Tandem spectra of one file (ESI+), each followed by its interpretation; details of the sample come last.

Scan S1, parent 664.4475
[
81.070		0.05 <C6H9+>
87.044		0.17 <C4H7O2+>
89.059		1.00 <C4H9O2+>
90.063		0.05
99.080		0.15 <C6H11O+>
104.107		0.14
107.070		0.07 <C4H11O3+>
122.071		0.04
131.071		0.05 <C6H11O3+>
133.086		0.76 <C6H13O3+>
143.106		0.04 <C8H15O2+>
147.091		0.05
151.097		0.05 <C6H15O4+>
177.111		0.05 <C8H17O4+>
]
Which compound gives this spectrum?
Ion C30H66NO14+, likely [M+NH4]+ of C30H62O14; structure open. Estimated probability 0.94. RT 542 s.
Ranked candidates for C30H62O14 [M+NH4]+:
- 7% CC(C)COCCOCCOCCOCCOCCOCCOCCOCCOCCOCCOCCOCCOCCO
- 3% CCCCOCCOCCOCCOCCOCCOCCOCCOCCOCCOCCOCCOCCOCCO (in silico)
- 90% other

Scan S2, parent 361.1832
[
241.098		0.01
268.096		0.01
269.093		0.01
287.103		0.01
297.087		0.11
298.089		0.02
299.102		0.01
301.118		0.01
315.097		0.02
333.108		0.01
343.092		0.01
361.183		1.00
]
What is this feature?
No confident match or formula. RT 472 s.

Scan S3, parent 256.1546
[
81.070		0.04
84.044		0.23 <C4H6NO+>
86.060		0.07 <C4H8NO+>
93.070		0.05 <C7H9+>
95.085		0.20 <C7H11+>
97.065		0.03
98.060		0.04 <C5H8NO+>
99.080		0.04 <C6H11O+>
123.080		0.19 <C8H11O+>
126.055		0.09 <C6H8NO2+>
139.076		0.02
150.128		0.12 <C10H16N+>
153.091		0.03
155.107		0.17 <C9H15O2+>
164.071		0.08
168.066		0.21 <C8H10NO3+>
178.123		1.00 <C11H16NO+>
179.126		0.05
182.117		0.03
196.133		0.05 <C11H18NO2+>
206.118		0.15 <C12H16NO2+>
238.144		0.11 <C13H20NO3+>
256.155		0.09 <C13H22NO4+ (precursor)>
]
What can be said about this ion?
Ion formula C13H22NO4+; adduct and structure open. Estimated probability 1.00. RT 542 s.

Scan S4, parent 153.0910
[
55.054		0.03
83.049		0.06 <C5H7O+>
107.085		0.08 <C8H11+>
111.044		1.00 <C6H7O2+>
111.080		0.03 <C7H11O+>
125.060		0.04 <C7H9O2+>
125.096		0.10 <C8H13O+>
135.080		0.06 <C9H11O+>
153.091		0.53 <C9H13O2+ (precursor)>
]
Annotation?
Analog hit: 2-Methyl-5-(prop-1-en-2-yl)cyclohex-3-enone | C=C(C)C1C=CC(C)C(=O)C1 | [M+H]+ | delta +1.9793 | +O -CH2. 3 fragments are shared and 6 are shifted. Likely C9H12O2, observed as [M+H]+. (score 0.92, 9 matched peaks). RT 473 s.

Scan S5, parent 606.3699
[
59.049		0.23 <C3H7O+>
89.060		0.07 <C4H9O2+>
103.075		0.33 <C5H11O2+>
104.107		0.04
117.054		1.00 <C5H9O3+>
133.086		0.02
147.101		0.03
161.080		0.04 <C7H13O4+>
]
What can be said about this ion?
Ion C26H56NO14+, likely [M+NH4]+ of C26H52O14; structure open. Likely class: Carboxylic acids and derivatives. Estimated probability 0.98. RT 554 s.
Ranked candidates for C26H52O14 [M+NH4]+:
- 39% COCCOCCOCCOCCOCCOCCOCCOCCOCCOCCOCCOCC(=O)OC
- 19% COCCOCCOCCOCCOCCOCCOCCOCCOCCOCCOCCOCCC(=O)O
- 42% other

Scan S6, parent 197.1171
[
93.070		0.04 <C7H9+>
95.085		0.05 <C7H11+>
105.070		0.24 <C8H9+>
109.065		0.08 <C7H9O+>
109.101		0.05 <C8H13+>
119.085		0.23 <C9H11+>
121.065		0.03 <C8H9O+>
123.080		0.11 <C8H11O+>
137.060		0.03 <C8H9O2+>
137.096		1.00 <C9H13O+>
147.080		0.19 <C10H11O+>
165.091		0.17 <C10H13O2+>
169.101		0.02
179.106		0.13 <C11H15O2+>
179.126		0.05
197.117		0.39 <C11H17O3+ (precursor)>
]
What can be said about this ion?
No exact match. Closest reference: Methyl jasmonate, CCC=CCC1C(=O)CCC1CC(=O)OC ([M+H]+ 225.1485), shifted by -28.0313 (-C2H4). (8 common, 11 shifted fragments) So [M+H]+ of C11H16O3. The formula is firmer than the structure. RT 531 s.

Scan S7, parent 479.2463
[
122.071		0.01
421.240		0.13 <C18H38NaO9+>
422.243		0.03
479.245		1.00 <C20H40NaO11+ (precursor)>
]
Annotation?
Ion C20H40NaO11+, likely [M+Na]+ of C20H40O11; structure open. Likely class: Carboxylic acids and derivatives. Another ion of the same compound would help confirm this. Estimated probability 0.90. RT 471 s.

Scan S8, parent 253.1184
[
145.076		0.01
147.055		0.02 <C8H7N2O+>
161.071		0.22 <C9H9N2O+>
162.074		0.01
189.066		0.07 <C10H9N2O2+>
190.070		0.01
193.098		0.11 <C10H13N2O2+>
194.105		0.08 <C10H14N2O2+•>
195.109		0.01
221.092		0.18 <C11H13N2O3+>
222.096		0.01
253.118		1.00 <C12H17N2O4+ (precursor)>
]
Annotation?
Ion C12H17N2O4+, likely [M+H]+ of C12H16N2O4; structure open. Estimated probability 0.97. RT 493 s.
Ranked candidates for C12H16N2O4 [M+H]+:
- 11% methyl 3-[5-(3-methoxy-3-oxopropyl)pyrazin-2-yl]propanoate, COC(=O)CCc1cnc(CCC(=O)OC)cn1
- 89% other

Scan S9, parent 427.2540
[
59.049		0.04 <C3H7O+>
69.070		0.10 <C5H9+>
73.028		0.06 <C3H5O2+>
79.054		0.06 <C6H7+>
81.070		0.30 <C6H9+>
85.065		0.05 <C5H9O+>
87.044		0.14 <C4H7O2+>
89.059		1.00 <C4H9O2+>
91.039		0.08 <C3H7O3+>
99.080		0.35 <C6H11O+>
107.070		0.05 <C4H11O3+>
113.096		0.18 <C7H13O+>
117.054		0.32 <C5H9O3+>
133.086		0.47 <C6H13O3+>
143.107		0.10 <C8H15O2+>
171.101		0.23 <C9H15O3+>
177.112		0.04
409.235		0.16
410.231		0.07
]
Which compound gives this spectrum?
Formula only (level 4): C19H38O10, [M+H]+. RT 529 s.

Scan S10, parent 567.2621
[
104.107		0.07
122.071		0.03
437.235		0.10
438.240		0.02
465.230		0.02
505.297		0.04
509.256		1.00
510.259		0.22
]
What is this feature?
Unknown. RT 474 s.

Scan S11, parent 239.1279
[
85.028		0.68 <C4H5O2+>
95.085		0.28 <C7H11+>
97.065		0.26 <C6H9O+>
107.085		0.30 <C8H11+>
109.101		0.12 <C8H13+>
111.044		0.20 <C6H7O2+>
113.096		0.16 <C7H13O+>
121.065		0.21 <C8H9O+>
121.101		0.16 <C9H13+>
123.080		0.54 <C8H11O+>
125.096		1.00 <C8H13O+>
135.081		0.15 <C9H11O+>
137.096		0.75 <C9H13O+>
139.075		0.32 <C8H11O2+>
151.112		0.21 <C10H15O+>
153.091		0.19 <C9H13O2+>
155.107		0.17 <C9H15O2+>
161.096		0.38 <C11H13O+>
163.076		0.35 <C10H11O2+>
179.107		0.82 <C11H15O2+>
181.086		0.26 <C10H13O3+>
193.087		0.13 <C11H13O3+>
193.122		0.24 <C12H17O2+>
197.118		0.23 <C11H17O3+>
203.107		0.26 <C13H15O2+>
207.100		0.13
221.117		0.54 <C13H17O3+>
239.129		0.34 <C13H19O4+ (precursor)>
]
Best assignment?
Ion C13H19O4+, likely [M+H]+ of C13H18O4; structure open. Estimated probability 0.96. RT 537 s.

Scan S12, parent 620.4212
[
50.989		0.03
87.044		0.12 <C4H7O2+>
89.059		1.00 <C4H9O2+>
99.080		0.19 <C6H11O+>
107.070		0.11 <C4H11O3+>
131.069		0.04
133.086		0.75 <C6H13O3+>
138.063		0.04
143.105		0.05
146.160		0.04
151.095		0.07 <C6H15O4+>
168.956		0.05
177.112		0.09 <C8H17O4+>
195.123		0.04
218.047		0.04
259.102		0.04 <C8H19O9+>
277.861		0.04
476.210		0.06
]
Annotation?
Ion C28H62NO13+, likely [M+NH4]+ of C28H58O13; structure open. Likely class: Organooxygen compounds. Estimated probability 0.91. RT 515 s.
Ranked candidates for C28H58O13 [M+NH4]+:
- 10% CCCCOCCOCCOCCOCCOCCOCCOCCOCCOCCOCCOCCOCCO
- 4% OCCOCCOCCOCCOCCOCCCCOCCCCOCCOCCOCCOCCOCCO
- 86% other

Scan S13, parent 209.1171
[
57.070		0.04
111.044		0.09 <C6H7O2+>
125.060		0.11 <C7H9O2+>
153.055		1.00 <C8H9O3+>
167.107		0.05 <C10H15O2+>
181.122		0.27 <C11H17O2+>
185.117		0.04
209.117		0.95 <C12H17O3+ (precursor)>
]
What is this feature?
Ion formula C12H17O3+; adduct and structure open. Estimated probability 0.99. RT 485 s.

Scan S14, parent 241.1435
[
167.070		0.29 <C9H11O3+>
181.122		0.26 <C11H17O2+>
195.138		0.08 <C12H19O2+>
223.133		1.00 <C13H19O3+>
224.136		0.03
241.141		0.03 <C13H21O4+ (precursor)>
]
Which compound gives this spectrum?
Ion C13H21O4+, likely [M+H]+ of C13H20O4; structure open. Estimated probability 0.98. RT 576 s.

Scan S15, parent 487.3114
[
69.070		0.02
73.028		0.03
81.070		0.08 <C6H9+>
87.044		0.13 <C4H7O2+>
89.059		1.00 <C4H9O2+>
90.063		0.05
99.080		0.32 <C6H11O+>
100.083		0.02
107.070		0.07 <C4H11O3+>
131.070		0.03
133.086		0.69 <C6H13O3+>
134.089		0.06
143.106		0.06 <C8H15O2+>
151.096		0.06 <C6H15O4+>
177.112		0.05 <C8H17O4+>
195.123		0.02
239.149		0.02
]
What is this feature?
Ion formula C22H47O11+; adduct and structure open. Likely class: Organooxygen compounds. Estimated probability 0.98. RT 479 s.

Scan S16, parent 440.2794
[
87.044		0.01 <C4H7O2+>
89.059		0.01
120.080		0.01 <C8H10N+>
122.096		0.01 <C8H12N+>
131.085		0.01 <C10H11+>
134.096		0.01 <C9H12N+>
136.112		0.01 <C9H14N+>
146.096		0.01 <C10H12N+>
159.081		0.01
160.111		0.01
174.128		0.03 <C12H16N+>
175.136		0.01 <C12H17N+•>
176.143		0.01 <C12H18N+>
180.138		0.01 <C11H18NO+>
192.138		0.03 <C12H18NO+>
202.159		0.01 <C14H20N+>
258.185		0.01 <C17H24NO+>
270.185		0.01 <C18H24NO+>
288.195		0.14 <C18H26NO2+>
289.199		0.02
396.290		0.01
422.268		0.05 <C27H36NO3+>
423.271		0.01
440.279		1.00 <C27H38NO4+ (precursor)>
]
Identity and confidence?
Ion formula C27H38NO4+; adduct and structure open. Estimated probability 0.93. RT 577 s.

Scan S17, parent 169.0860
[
79.054		0.07 <C6H7+>
81.070		0.52 <C6H9+>
85.065		0.07 <C5H9O+>
95.049		0.03
95.085		0.08 <C7H11+>
99.044		0.03
99.080		0.04 <C6H11O+>
109.065		1.00 <C7H9O+>
109.101		0.03
111.044		0.02
111.080		0.03
113.060		0.02
113.096		0.02
123.080		0.21 <C8H11O+>
123.117		0.07
127.039		0.03
127.075		0.08 <C7H11O2+>
137.060		0.04 <C8H9O2+>
141.070		0.08
141.091		0.32 <C8H13O2+>
151.075		0.07 <C9H11O2+>
151.112		0.05
154.078		0.05
169.086		0.76 <C9H13O3+ (precursor)>
]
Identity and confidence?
Ion formula C9H13O3+; adduct and structure open. Estimated probability 1.00. RT 493 s.

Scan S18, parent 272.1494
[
85.028		0.04
100.112		0.25 <C6H14N+>
102.055		0.08 <C4H8NO2+>
130.050		0.51 <C5H8NO3+>
148.060		0.02
184.133		0.93 <C10H18NO2+>
185.137		0.02
212.128		0.66 <C11H18NO3+>
213.131		0.03
230.139		1.00 <C11H20NO4+>
231.142		0.03
254.248		0.03
]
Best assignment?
Ion formula C13H22NO5+; adduct and structure open. Estimated probability 0.99. RT 485 s.

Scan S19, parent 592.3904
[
73.028		0.05 <C3H5O2+>
81.070		0.11 <C6H9+>
83.085		0.03
87.044		0.19 <C4H7O2+>
89.059		1.00 <C4H9O2+>
99.080		0.22 <C6H11O+>
107.070		0.09 <C4H11O3+>
131.071		0.05 <C6H11O3+>
133.086		0.83 <C6H13O3+>
143.107		0.19 <C8H15O2+>
151.097		0.04 <C6H15O4+>
177.111		0.07 <C8H17O4+>
187.132		0.05 <C10H19O3+>
195.123		0.04
239.150		0.03
]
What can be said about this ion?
Ion C26H58NO13+, likely [M+NH4]+ of C26H54O13; structure open. Likely class: Organooxygen compounds. Estimated probability 0.97. RT 522 s.

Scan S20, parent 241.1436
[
57.033		0.08 <C3H5O+>
69.070		0.22 <C5H9+>
79.054		0.20 <C6H7+>
81.070		0.14 <C6H9+>
83.049		0.14 <C5H7O+>
85.028		0.08 <C4H5O2+>
93.070		0.41 <C7H9+>
95.085		0.25 <C7H11+>
97.065		0.13 <C6H9O+>
99.044		0.26 <C5H7O2+>
103.039		0.11 <C4H7O3+>
105.070		0.10 <C8H9+>
107.085		0.61 <C8H11+>
111.044		0.43 <C6H7O2+>
113.059		0.09 <C6H9O2+>
121.101		0.80 <C9H13+>
123.080		0.19 <C8H11O+>
125.060		0.13 <C7H9O2+>
125.096		0.10 <C8H13O+>
129.055		0.79 <C6H9O3+>
131.086		0.15 <C10H11+>
139.112		0.61 <C9H15O+>
149.096		0.91 <C10H13O+>
167.107		0.74 <C10H15O2+>
181.086		0.08 <C10H13O3+>
197.117		0.16 <C11H17O3+>
223.133		0.34 <C13H19O3+>
241.143		1.00 <C13H21O4+ (precursor)>
]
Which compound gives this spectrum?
Ion formula C13H21O4+; adduct and structure open. Estimated probability 1.00. RT 511 s.

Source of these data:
Sample origin: Ostreopsis
Instrument: LTQ Orbitrap Elite
Material: culture supernatant
Extract: PPL solid phase extraction at pH 2
Title: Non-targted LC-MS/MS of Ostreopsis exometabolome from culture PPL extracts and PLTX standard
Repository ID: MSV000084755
